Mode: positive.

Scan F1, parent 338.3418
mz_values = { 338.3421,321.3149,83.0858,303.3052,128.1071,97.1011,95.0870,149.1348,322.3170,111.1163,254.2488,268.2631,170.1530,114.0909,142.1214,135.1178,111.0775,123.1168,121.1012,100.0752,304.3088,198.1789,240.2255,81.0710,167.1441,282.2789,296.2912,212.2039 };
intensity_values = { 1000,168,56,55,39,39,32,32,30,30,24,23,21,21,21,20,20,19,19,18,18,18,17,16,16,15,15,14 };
label = ["C22H44NO+ precursor","C22H41O+ loss of NH3","C6H11+","C22H39+ loss of H2O + NH3","C7H14NO+","C7H13+","","","","C8H15+","","C17H34NO+ loss of C5H10","C10H20NO+","C6H12NO+","C8H16NO+","","","C9H15+","C9H13+","C5H10NO+","","","","","","C18H36NO+ loss of C4H8","",""]
Result: C22H44NO+; most likely C22H43NO as [M+H]+. No structure assigned. Class: Fatty Acyls. Estimated probability 0.97. Retention 8.2 min.

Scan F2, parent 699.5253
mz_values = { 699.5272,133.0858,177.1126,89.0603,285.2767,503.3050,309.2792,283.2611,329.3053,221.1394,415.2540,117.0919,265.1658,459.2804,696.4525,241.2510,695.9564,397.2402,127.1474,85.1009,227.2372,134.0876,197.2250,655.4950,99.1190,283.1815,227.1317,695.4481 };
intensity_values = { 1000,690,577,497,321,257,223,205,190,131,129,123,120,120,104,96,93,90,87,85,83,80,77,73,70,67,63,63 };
label = ["C36H75O12+ precursor","","C8H17O4+","C4H9O2+","","C22H47O12+","C20H37O2+","","C20H41O3+","","C18H39O10+","","","C20H43O11+","","","","","C9H19+","C6H13+","C15H31O+","","","C34H71O11+ loss of C2H4O","","","",""]
Result: C36H75O12+; most likely C36H74O12 as [M+H]+. No structure assigned. Class: Organooxygen compounds. Estimated probability 0.91. Retention 7.0 min.
Chance of each structure for C36H74O12 [M+H]+: 0.47 CCCCCCCCCCCCCCOCCOCCOCCOCCOCCOCCOCCOCCOCCOCCOCCO; 0.53 not listed

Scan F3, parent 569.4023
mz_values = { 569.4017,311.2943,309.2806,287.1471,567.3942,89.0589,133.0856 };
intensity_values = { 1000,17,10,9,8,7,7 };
label = ["C30H58NaO8+ precursor","C20H39O2+","","","","",""]
Result: C30H58NaO8+; most likely C30H58O8 as [M+Na]+. No structure assigned. Estimated probability 0.92. Retention 7.5 min.
Chance of each structure for C30H58O8 [M+Na]+: 0.42 CCCCCCCCC=CCCCCCCCC(=O)OCCOCCOCCOCCOCCOCCO; 0.58 not listed

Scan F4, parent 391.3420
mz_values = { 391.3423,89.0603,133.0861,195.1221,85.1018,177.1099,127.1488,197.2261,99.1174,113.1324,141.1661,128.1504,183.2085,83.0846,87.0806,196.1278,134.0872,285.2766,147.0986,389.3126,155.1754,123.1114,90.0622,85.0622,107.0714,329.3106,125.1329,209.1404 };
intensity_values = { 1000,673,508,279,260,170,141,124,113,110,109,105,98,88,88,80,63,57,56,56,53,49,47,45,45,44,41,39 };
label = ["C22H47O5+ precursor","","","C8H19O5+","C6H13+","","C9H19+","C14H29+","C7H15+","C8H17+","","","","C6H11+","C5H11O+","","","","","","","","","","","","C9H17+",""]
Result: C22H47O5+; most likely C22H46O5 as [M+H]+. No structure assigned. Class: Organooxygen compounds. Estimated probability 0.95. Retention 7.1 min.
Chance of each structure for C22H46O5 [M+H]+: 0.48 2-[2-[2-(2-tetradecoxyethoxy)ethoxy]ethoxy]ethanol, CCCCCCCCCCCCCCOCCOCCOCCOCCO; 0.52 not listed

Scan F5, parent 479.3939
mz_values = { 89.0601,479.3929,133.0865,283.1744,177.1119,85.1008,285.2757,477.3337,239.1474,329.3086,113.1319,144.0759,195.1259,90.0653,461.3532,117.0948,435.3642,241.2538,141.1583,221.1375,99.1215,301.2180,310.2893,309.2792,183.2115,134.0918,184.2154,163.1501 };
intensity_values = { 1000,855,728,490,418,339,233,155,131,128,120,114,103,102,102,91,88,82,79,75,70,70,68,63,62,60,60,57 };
label = ["","C26H55O7+ precursor","","C12H27O7+","","C6H13+","","","C10H23O6+","","C8H17+","","","","","","","","","","","","","","","","",""]
Result: C26H55O7+; most likely C26H54O7 as [M+H]+. No structure assigned. Class: Organooxygen compounds. Estimated probability 0.95. Retention 7.1 min.
Chance of each structure for C26H54O7 [M+H]+: 0.47 3,6,9,12,15,18-Hexaoxadotriacontan-1-ol, CCCCCCCCCCCCCCOCCOCCOCCOCCOCCOCCO; 0.53 not listed
